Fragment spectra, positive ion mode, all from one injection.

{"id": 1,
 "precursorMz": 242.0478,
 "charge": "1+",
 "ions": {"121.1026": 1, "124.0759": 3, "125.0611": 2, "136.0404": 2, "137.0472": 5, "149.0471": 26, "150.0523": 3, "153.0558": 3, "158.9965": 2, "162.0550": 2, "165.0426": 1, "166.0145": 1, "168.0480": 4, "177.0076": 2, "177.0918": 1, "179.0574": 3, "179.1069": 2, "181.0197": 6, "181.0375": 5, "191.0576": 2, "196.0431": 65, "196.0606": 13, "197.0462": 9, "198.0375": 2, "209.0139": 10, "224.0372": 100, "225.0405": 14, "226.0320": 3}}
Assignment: C10H12NO4S+; most likely C10H11NO4S as [M+H]+. No structure assigned. Estimated probability 0.95. Retention 2.6 min.

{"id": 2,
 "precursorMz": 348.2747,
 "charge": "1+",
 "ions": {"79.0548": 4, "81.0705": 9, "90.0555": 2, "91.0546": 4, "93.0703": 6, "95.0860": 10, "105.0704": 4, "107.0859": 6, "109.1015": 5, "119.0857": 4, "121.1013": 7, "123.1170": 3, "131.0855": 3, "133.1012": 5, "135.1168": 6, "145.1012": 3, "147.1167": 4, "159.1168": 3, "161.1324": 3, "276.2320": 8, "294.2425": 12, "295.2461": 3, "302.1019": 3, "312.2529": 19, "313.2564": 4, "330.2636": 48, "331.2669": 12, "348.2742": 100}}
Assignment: C18H38NO5+; most likely C18H37NO5 as [M+H]+. No structure assigned. Estimated probability 0.96. Retention 2.6 min.

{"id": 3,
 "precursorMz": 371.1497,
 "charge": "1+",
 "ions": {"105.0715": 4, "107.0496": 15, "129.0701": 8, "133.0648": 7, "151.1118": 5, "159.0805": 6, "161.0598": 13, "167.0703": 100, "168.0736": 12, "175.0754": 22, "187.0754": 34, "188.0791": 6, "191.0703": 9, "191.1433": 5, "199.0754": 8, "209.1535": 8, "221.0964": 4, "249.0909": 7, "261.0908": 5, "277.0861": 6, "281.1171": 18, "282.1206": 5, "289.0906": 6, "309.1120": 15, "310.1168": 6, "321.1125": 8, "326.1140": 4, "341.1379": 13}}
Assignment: Ion formula probably C21H23O6+. Estimated probability 0.88. Retention 2.7 min.

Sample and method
Sample origin: Zea mays
Acquired on: Q-Exactive
Method: Q-Exactive LC-MS/MS
Health: healthy
Dataset: 3D-Maize I
Accession: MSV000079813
